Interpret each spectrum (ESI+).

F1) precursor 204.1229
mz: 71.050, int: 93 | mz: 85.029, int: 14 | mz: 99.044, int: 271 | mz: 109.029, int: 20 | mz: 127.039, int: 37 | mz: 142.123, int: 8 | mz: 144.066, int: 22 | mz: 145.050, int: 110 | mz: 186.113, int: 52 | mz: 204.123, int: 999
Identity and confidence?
Ion formula C9H18NO4+; adduct and structure open. Estimated probability 1.00. tR 1.3 min.
Peak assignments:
- m/z 71.050 C4H7O+
- m/z 85.029 C4H5O2+
- m/z 99.044 C5H7O2+
- m/z 109.029 C6H5O2+
- m/z 127.039 C6H7O3+
- m/z 144.066 C6H10NO3+
- m/z 145.050 C6H9O4+
- m/z 186.113 C9H16NO3+
- m/z 204.123 precursor

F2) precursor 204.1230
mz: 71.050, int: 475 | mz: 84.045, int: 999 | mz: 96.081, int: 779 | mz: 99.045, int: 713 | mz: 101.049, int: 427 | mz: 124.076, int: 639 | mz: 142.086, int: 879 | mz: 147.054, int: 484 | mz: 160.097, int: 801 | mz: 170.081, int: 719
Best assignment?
Ion formula C9H18NO4+; adduct and structure open. Likely class: Carboxylic acids and derivatives. Estimated probability 1.00. tR 1.4 min.
Peak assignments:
- m/z 71.050 C4H7O+
- m/z 84.045 C4H6NO+
- m/z 96.081 C6H10N+
- m/z 99.045 C5H7O2+
- m/z 124.076 C7H10NO+
- m/z 142.086 C7H12NO2+
- m/z 160.097 C7H14NO3+
- m/z 170.081 C8H12NO3+

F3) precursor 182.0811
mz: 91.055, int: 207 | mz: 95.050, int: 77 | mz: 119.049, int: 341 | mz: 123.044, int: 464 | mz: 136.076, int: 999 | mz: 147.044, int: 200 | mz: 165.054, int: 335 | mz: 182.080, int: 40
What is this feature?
Ion formula C9H12NO3+; adduct and structure open. Likely class: Carboxylic acids and derivatives. Estimated probability 1.00. tR 1.6 min.
Peak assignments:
- m/z 91.055 C7H7+
- m/z 95.050 C6H7O+
- m/z 119.049 C8H7O+
- m/z 123.044 C7H7O2+
- m/z 136.076 C8H10NO+
- m/z 147.044 C9H7O2+
- m/z 165.054 C9H9O3+
- m/z 182.080 precursor

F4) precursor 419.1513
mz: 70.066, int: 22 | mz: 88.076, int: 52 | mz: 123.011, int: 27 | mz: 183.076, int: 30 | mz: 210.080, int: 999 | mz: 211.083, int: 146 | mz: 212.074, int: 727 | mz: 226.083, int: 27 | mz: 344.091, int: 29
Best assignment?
Ion formula C14H31N2O8S2+; adduct and structure open. Likely class: Oxazinanes. Estimated probability 0.97. tR 1.6 min.
Peak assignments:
- m/z 88.076 C4H10NO+
- m/z 210.080 C7H16NO4S+
- m/z 212.074 C10H14NO2S+

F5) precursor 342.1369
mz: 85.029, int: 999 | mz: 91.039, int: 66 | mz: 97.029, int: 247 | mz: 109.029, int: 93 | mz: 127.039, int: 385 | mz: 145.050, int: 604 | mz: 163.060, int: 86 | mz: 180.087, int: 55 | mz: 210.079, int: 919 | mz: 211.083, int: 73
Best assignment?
The ion is best explained as C16H24NO5S+. tR 1.6 min.
Peak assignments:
- m/z 85.029 C4H5O2+
- m/z 91.039 C3H7O3+
- m/z 97.029 C5H5O2+
- m/z 109.029 C6H5O2+
- m/z 127.039 C6H7O3+
- m/z 145.050 C6H9O4+
- m/z 163.060 C6H11O5+
- m/z 180.087 C6H14NO5+
- m/z 210.079 C7H16NO4S+

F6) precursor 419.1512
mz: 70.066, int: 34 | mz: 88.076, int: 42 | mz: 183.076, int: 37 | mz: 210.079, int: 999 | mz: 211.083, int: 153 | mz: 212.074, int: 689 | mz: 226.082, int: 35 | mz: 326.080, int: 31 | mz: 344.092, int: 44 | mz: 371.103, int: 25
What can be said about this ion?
Ion formula C14H31N2O8S2+; adduct and structure open. Likely class: Oxazinanes. Estimated probability 0.97. tR 1.6 min.
Peak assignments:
- m/z 88.076 C4H10NO+
- m/z 210.079 C7H16NO4S+
- m/z 212.074 C10H14NO2S+

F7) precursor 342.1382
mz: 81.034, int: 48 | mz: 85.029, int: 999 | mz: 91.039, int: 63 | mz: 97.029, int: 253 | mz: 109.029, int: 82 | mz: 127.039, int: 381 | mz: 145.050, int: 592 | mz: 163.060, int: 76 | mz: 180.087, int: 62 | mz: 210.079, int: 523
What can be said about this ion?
Likely formula C12H20O10 ([M+NH4]+, ion C12H24NO10+). Estimated probability 0.99. tR 1.6 min.
Peak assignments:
- m/z 81.034 C5H5O+
- m/z 85.029 C4H5O2+
- m/z 91.039 C3H7O3+
- m/z 97.029 C5H5O2+
- m/z 109.029 C6H5O2+
- m/z 127.039 C6H7O3+
- m/z 145.050 C6H9O4+
- m/z 163.060 C6H11O5+
- m/z 180.087 C6H14NO5+
Possible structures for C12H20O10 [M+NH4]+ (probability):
- 5% OCC1OC(OC2(CO)OC3COC2C3O)C(O)C(O)C1O
- 5% OCC1OC(OC2C3COC(O3)C(O)C2O)C(O)C(O)C1O
- 4% OCC1OC2OC3C(OC(CO)C(O)C3O)OC2C(O)C1O
- 86% something else

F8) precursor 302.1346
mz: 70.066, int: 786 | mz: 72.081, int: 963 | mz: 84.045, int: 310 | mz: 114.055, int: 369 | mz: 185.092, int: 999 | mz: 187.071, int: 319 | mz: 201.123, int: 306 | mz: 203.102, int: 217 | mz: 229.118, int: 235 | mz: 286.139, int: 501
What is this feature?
Likely formula C12H19N3O6 ([M+H]+, ion C12H20N3O6+). Estimated probability 0.91. tR 1.7 min.
Peak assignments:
- m/z 70.066 C4H8N+
- m/z 72.081 C4H10N+
- m/z 84.045 C4H6NO+
- m/z 114.055 C5H8NO2+
- m/z 185.092 C8H13N2O3+
- m/z 187.071 C7H11N2O4+
- m/z 201.123 C9H17N2O3+
- m/z 203.102 C8H15N2O4+
- m/z 229.118 C10H17N2O4+

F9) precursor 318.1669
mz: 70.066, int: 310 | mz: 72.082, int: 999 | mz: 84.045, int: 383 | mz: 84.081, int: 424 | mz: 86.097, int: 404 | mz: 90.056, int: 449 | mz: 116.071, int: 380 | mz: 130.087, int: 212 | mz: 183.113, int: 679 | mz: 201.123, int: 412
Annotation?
Likely formula C13H23N3O6 ([M+H]+, ion C13H24N3O6+). Estimated probability 0.97. tR 1.9 min.
Peak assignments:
- m/z 70.066 C4H8N+
- m/z 72.082 C4H10N+
- m/z 84.045 C4H6NO+
- m/z 84.081 C5H10N+
- m/z 86.097 C5H12N+
- m/z 90.056 C3H8NO2+
- m/z 116.071 C5H10NO2+
- m/z 130.087 C6H12NO2+
- m/z 183.113 C9H15N2O2+
- m/z 201.123 C9H17N2O3+

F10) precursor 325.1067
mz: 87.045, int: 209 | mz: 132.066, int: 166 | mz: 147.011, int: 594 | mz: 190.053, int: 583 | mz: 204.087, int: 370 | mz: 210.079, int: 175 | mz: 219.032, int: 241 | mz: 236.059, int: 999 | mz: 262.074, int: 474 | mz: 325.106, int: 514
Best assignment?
Likely formula C11H20N2O7S ([M+H]+, ion C11H21N2O7S+). Likely class: Carboxylic acids and derivatives. Estimated probability 0.94. tR 1.9 min.
Peak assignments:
- m/z 87.045 C4H7O2+
- m/z 132.066 C5H10NO3+
- m/z 147.011 C5H7O3S+
- m/z 190.053 C7H12NO3S+
- m/z 204.087 C8H14NO5+
- m/z 210.079 C7H16NO4S+
- m/z 219.032 C8H11O5S+
- m/z 236.059 C8H14NO5S+
- m/z 262.074 C10H16NO5S+
- m/z 325.106 precursor

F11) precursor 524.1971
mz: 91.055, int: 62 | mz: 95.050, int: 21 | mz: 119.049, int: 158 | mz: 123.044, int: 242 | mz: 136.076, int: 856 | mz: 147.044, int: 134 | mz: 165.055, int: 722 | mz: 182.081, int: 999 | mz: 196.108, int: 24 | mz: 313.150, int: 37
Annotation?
The ion is best explained as C21H34NO14+. tR 2.0 min.
Peak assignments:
- m/z 91.055 C7H7+
- m/z 119.049 C8H7O+
- m/z 123.044 C7H7O2+
- m/z 147.044 C9H7O2+
- m/z 165.055 C9H9O3+
- m/z 182.081 C9H12NO3+

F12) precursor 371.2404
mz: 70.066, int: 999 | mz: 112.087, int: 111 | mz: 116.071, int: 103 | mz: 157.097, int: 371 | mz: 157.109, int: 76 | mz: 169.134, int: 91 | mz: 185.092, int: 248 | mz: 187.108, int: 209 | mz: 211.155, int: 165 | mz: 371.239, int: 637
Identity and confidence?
Likely formula C16H30N6O4 ([M+H]+, ion C16H31N6O4+). Estimated probability 0.98. tR 2.1 min.
Peak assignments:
- m/z 70.066 C4H8N+
- m/z 112.087 C5H10N3+
- m/z 116.071 C5H10NO2+
- m/z 157.097 C7H13N2O2+
- m/z 157.109 C6H13N4O+
- m/z 169.134 C9H17N2O+
- m/z 185.092 C8H13N2O3+
- m/z 187.108 C8H15N2O3+
- m/z 211.155 C10H19N4O+
- m/z 371.239 precursor

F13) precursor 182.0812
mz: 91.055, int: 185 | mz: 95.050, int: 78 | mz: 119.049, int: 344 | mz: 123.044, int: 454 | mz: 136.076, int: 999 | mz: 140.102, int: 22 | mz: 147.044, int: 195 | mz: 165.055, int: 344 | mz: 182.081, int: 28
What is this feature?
Ion formula C9H12NO3+; adduct and structure open. Likely class: Carboxylic acids and derivatives. Estimated probability 1.00. tR 2.2 min.
Peak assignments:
- m/z 91.055 C7H7+
- m/z 95.050 C6H7O+
- m/z 119.049 C8H7O+
- m/z 123.044 C7H7O2+
- m/z 136.076 C8H10NO+
- m/z 147.044 C9H7O2+
- m/z 165.055 C9H9O3+
- m/z 182.081 precursor

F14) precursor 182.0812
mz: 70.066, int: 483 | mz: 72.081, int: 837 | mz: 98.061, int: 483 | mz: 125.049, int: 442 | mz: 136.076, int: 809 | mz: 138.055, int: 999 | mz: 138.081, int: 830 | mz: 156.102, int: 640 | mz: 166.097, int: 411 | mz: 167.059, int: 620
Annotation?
Likely formula C9H11NO3 ([M+H]+, ion C9H12NO3+). Estimated probability 0.94. tR 2.2 min.
Peak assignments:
- m/z 70.066 C4H8N+
- m/z 98.061 C5H8NO+
- m/z 136.076 C8H10NO+
- m/z 138.055 C7H8NO2+

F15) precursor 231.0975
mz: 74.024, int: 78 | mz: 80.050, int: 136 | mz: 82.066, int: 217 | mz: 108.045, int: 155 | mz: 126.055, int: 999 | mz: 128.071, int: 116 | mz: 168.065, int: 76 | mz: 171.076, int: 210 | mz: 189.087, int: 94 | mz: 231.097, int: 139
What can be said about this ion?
Likely formula C9H14N2O5 ([M+H]+, ion C9H15N2O5+). Likely class: Carboxylic acids and derivatives. Estimated probability 0.86. tR 2.3 min.
Peak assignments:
- m/z 74.024 C2H4NO2+
- m/z 80.050 C5H6N+
- m/z 82.066 C5H8N+
- m/z 108.045 C6H6NO+
- m/z 126.055 C6H8NO2+
- m/z 128.071 C6H10NO2+
- m/z 168.065 C8H10NO3+
- m/z 171.076 C7H11N2O3+
- m/z 189.087 C7H13N2O4+
- m/z 231.097 precursor

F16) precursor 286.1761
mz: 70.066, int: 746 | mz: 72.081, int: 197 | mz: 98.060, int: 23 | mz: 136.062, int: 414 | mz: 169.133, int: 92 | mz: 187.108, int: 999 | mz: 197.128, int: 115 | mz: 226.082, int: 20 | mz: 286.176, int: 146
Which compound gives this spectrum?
Likely formula C13H23N3O4 ([M+H]+, ion C13H24N3O4+). Estimated probability 0.99. tR 2.4 min.
Peak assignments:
- m/z 70.066 C4H8N+
- m/z 72.081 C4H10N+
- m/z 169.133 C9H17N2O+
- m/z 187.108 C8H15N2O3+
- m/z 197.128 C10H17N2O2+
- m/z 286.176 precursor
Possible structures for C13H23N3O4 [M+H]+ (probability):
- 46% Val-Pro-Ala, CC(NC(=O)C1CCCN1C(=O)C(N)C(C)C)C(=O)O
- 54% something else

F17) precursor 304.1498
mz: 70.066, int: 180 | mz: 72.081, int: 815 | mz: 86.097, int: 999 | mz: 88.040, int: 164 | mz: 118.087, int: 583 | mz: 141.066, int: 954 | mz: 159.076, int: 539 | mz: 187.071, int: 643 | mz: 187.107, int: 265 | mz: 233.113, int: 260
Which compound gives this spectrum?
Likely formula C12H21N3O6 ([M+H]+, ion C12H22N3O6+). Estimated probability 0.94. tR 2.4 min.
Peak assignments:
- m/z 70.066 C4H8N+
- m/z 72.081 C4H10N+
- m/z 86.097 C5H12N+
- m/z 88.040 C3H6NO2+
- m/z 118.087 C5H12NO2+
- m/z 141.066 C6H9N2O2+
- m/z 159.076 C6H11N2O3+
- m/z 187.071 C7H11N2O4+
- m/z 187.107 C8H15N2O3+
- m/z 233.113 C9H17N2O5+
Possible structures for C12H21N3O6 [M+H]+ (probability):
- 10% Val-Ala-Asp, CC(NC(=O)C(N)C(C)C)C(=O)NC(CC(=O)O)C(=O)O
- 4% Gly-Ile-Asp, CCC(C)C(NC(=O)CN)C(=O)NC(CC(=O)O)C(=O)O
- 86% something else

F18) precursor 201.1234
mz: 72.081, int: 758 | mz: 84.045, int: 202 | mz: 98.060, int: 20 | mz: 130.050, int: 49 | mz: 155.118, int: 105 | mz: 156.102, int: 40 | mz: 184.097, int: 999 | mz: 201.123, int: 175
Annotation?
Ion formula C9H17N2O3+; adduct and structure open. Likely class: Carboxylic acids and derivatives. Estimated probability 1.00. tR 2.4 min.
Peak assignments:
- m/z 72.081 C4H10N+
- m/z 84.045 C4H6NO+
- m/z 130.050 C5H8NO3+
- m/z 155.118 C8H15N2O+
- m/z 156.102 C8H14NO2+
- m/z 184.097 C9H14NO3+
- m/z 201.123 precursor

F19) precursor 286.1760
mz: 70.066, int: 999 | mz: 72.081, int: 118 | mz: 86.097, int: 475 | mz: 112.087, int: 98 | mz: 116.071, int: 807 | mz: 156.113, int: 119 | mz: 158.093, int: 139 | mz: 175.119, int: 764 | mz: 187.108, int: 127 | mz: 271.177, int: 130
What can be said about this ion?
Likely formula C13H23N3O4 ([M+H]+, ion C13H24N3O4+). Estimated probability 0.98. tR 2.5 min.
Peak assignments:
- m/z 70.066 C4H8N+
- m/z 72.081 C4H10N+
- m/z 86.097 C5H12N+
- m/z 112.087 C5H10N3+
- m/z 116.071 C5H10NO2+
- m/z 156.113 C7H14N3O+
- m/z 158.093 C6H12N3O2+
- m/z 187.108 C8H15N2O3+

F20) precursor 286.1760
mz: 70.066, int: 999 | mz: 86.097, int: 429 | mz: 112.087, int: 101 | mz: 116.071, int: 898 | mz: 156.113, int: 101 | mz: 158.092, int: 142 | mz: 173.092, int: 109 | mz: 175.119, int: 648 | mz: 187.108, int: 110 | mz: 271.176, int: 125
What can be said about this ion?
Likely formula C13H23N3O4 ([M+H]+, ion C13H24N3O4+). Estimated probability 0.97. tR 2.5 min.
Peak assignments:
- m/z 70.066 C4H8N+
- m/z 86.097 C5H12N+
- m/z 112.087 C5H10N3+
- m/z 116.071 C5H10NO2+
- m/z 156.113 C7H14N3O+
- m/z 158.092 C6H12N3O2+
- m/z 173.092 C7H13N2O3+
- m/z 187.108 C8H15N2O3+

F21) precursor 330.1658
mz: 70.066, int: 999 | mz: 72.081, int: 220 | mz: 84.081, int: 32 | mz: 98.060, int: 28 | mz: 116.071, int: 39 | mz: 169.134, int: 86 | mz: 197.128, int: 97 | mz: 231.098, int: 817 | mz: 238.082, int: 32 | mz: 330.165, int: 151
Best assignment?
Likely formula C14H23N3O6 ([M+H]+, ion C14H24N3O6+). Estimated probability 1.00. tR 2.6 min.
Peak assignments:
- m/z 70.066 C4H8N+
- m/z 72.081 C4H10N+
- m/z 169.134 C9H17N2O+
- m/z 197.128 C10H17N2O2+
- m/z 231.098 C9H15N2O5+
- m/z 330.165 precursor
Possible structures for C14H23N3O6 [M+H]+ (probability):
- 43% Val-Pro-Asp, CC(C)C(N)C(=O)N1CCCC1C(=O)NC(CC(=O)O)C(=O)O
- 57% something else

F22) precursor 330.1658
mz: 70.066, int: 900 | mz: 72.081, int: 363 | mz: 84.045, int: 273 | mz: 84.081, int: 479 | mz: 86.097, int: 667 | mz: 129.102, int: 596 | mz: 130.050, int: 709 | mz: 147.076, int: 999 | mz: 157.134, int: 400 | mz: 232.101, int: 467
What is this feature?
Likely formula C14H23N3O6 ([M+H]+, ion C14H24N3O6+). Estimated probability 0.94. tR 2.6 min.
Peak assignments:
- m/z 70.066 C4H8N+
- m/z 72.081 C4H10N+
- m/z 84.045 C4H6NO+
- m/z 84.081 C5H10N+
- m/z 86.097 C5H12N+
- m/z 129.102 C6H13N2O+
- m/z 130.050 C5H8NO3+
- m/z 147.076 C5H11N2O3+
- m/z 157.134 C8H17N2O+

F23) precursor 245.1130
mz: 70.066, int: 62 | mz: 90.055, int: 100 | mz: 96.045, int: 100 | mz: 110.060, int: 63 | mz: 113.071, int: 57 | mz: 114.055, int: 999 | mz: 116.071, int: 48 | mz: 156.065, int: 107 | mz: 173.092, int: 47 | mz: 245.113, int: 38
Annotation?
Ion formula C10H17N2O5+; adduct and structure open. Likely class: Carboxylic acids and derivatives. Estimated probability 0.99. tR 2.6 min.
Peak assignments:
- m/z 70.066 C4H8N+
- m/z 90.055 C3H8NO2+
- m/z 96.045 C5H6NO+
- m/z 110.060 C6H8NO+
- m/z 113.071 C5H9N2O+
- m/z 114.055 C5H8NO2+
- m/z 116.071 C5H10NO2+
- m/z 156.065 C7H10NO3+
- m/z 173.092 C7H13N2O3+
- m/z 245.113 precursor

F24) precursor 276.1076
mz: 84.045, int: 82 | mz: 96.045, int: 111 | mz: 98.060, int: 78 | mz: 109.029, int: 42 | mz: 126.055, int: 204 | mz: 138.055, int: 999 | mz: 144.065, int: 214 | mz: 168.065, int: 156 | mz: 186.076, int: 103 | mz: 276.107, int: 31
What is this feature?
Ion formula C11H18NO7+; adduct and structure open. Likely class: Organooxygen compounds. Estimated probability 1.00. tR 2.7 min.
Peak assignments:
- m/z 84.045 C4H6NO+
- m/z 96.045 C5H6NO+
- m/z 98.060 C5H8NO+
- m/z 109.029 C6H5O2+
- m/z 126.055 C6H8NO2+
- m/z 138.055 C7H8NO2+
- m/z 144.065 C6H10NO3+
- m/z 168.065 C8H10NO3+
- m/z 186.076 C8H12NO4+
- m/z 276.107 precursor

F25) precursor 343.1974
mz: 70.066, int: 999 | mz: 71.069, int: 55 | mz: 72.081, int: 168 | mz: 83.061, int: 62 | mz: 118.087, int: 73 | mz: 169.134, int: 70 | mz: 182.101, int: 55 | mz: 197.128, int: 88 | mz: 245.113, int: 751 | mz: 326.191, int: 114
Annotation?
Likely formula C15H26N4O5 ([M+H]+, ion C15H27N4O5+). Estimated probability 0.90. tR 2.8 min.
Peak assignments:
- m/z 70.066 C4H8N+
- m/z 72.081 C4H10N+
- m/z 83.061 C4H7N2+
- m/z 118.087 C5H12NO2+
- m/z 169.134 C9H17N2O+
- m/z 197.128 C10H17N2O2+
- m/z 245.113 C10H17N2O5+
Possible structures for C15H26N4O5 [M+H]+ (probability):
- 20% Gln-Pro-Val, CC(C)C(NC(=O)C1CCCN1C(=O)C(N)CCC(N)=O)C(=O)O
- 80% something else

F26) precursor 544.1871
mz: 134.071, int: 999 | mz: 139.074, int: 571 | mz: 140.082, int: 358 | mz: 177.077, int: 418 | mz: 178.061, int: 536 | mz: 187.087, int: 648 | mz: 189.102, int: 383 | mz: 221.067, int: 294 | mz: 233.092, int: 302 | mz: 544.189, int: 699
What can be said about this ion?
Formula C23H23F2N9O5 ([M+H]+), rings plus double bonds: 16. No structure assigned. tR 2.8 min.
Peak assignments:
- m/z 134.071 C7H8N3+
- m/z 140.082 C6H10N3O+
- m/z 177.077 C8H9N4O+
- m/z 178.061 C8H8N3O2+
- m/z 221.067 C9H9N4O3+
- m/z 544.189 precursor

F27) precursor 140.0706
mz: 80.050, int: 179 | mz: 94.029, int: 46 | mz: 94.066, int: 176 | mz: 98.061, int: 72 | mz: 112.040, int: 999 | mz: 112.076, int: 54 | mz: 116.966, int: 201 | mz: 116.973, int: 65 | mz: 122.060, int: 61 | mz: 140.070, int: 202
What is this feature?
Ion formula C7H10NO2+; adduct and structure open. Possibly formed in the source. Estimated probability 1.00. tR 2.9 min.
Peak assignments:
- m/z 80.050 C5H6N+
- m/z 94.029 C5H4NO+
- m/z 94.066 C6H8N+
- m/z 98.061 C5H8NO+
- m/z 112.040 C5H6NO2+
- m/z 112.076 C6H10NO+
- m/z 122.060 C7H8NO+
- m/z 140.070 precursor

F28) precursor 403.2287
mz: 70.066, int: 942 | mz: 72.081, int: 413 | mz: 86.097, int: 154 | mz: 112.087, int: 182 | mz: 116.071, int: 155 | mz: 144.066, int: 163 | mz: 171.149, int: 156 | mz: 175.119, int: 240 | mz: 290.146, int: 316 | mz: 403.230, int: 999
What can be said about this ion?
Likely formula C16H30N6O6 ([M+H]+, ion C16H31N6O6+). Estimated probability 0.96. tR 2.9 min.
Peak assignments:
- m/z 70.066 C4H8N+
- m/z 72.081 C4H10N+
- m/z 86.097 C5H12N+
- m/z 112.087 C5H10N3+
- m/z 116.071 C5H10NO2+
- m/z 144.066 C6H10NO3+
- m/z 171.149 C9H19N2O+
- m/z 175.119 C6H15N4O2+
- m/z 290.146 C10H20N5O5+
- m/z 403.230 precursor

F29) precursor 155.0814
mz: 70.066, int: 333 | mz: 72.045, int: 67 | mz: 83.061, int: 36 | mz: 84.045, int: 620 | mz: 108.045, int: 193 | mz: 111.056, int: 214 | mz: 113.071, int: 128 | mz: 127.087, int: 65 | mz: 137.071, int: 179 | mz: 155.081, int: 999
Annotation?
Ion formula C7H11N2O2+; adduct and structure open. Estimated probability 1.00. tR 2.9 min.
Peak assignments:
- m/z 70.066 C4H8N+
- m/z 72.045 C3H6NO+
- m/z 83.061 C4H7N2+
- m/z 84.045 C4H6NO+
- m/z 108.045 C6H6NO+
- m/z 111.056 C5H7N2O+
- m/z 113.071 C5H9N2O+
- m/z 127.087 C6H11N2O+
- m/z 137.071 C7H9N2O+
- m/z 155.081 precursor

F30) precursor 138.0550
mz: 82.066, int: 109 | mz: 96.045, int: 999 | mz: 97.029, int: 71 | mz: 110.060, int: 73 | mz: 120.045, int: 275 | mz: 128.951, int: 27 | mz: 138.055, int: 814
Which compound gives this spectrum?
Ion formula C7H8NO2+; adduct and structure open. Estimated probability 0.99. tR 3.0 min.
Peak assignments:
- m/z 82.066 C5H8N+
- m/z 96.045 C5H6NO+
- m/z 97.029 C5H5O2+
- m/z 110.060 C6H8NO+
- m/z 120.045 C7H6NO+
- m/z 138.055 precursor

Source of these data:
Sample origin: Streptomyces clavuligerus
Mass spectrometer: Q Exactive
Study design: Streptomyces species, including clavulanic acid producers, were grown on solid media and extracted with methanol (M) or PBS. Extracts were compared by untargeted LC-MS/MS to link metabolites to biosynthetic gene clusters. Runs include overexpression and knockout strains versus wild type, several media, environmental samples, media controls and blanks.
Extract: methanol
Genotype: nocE overexpression
Title: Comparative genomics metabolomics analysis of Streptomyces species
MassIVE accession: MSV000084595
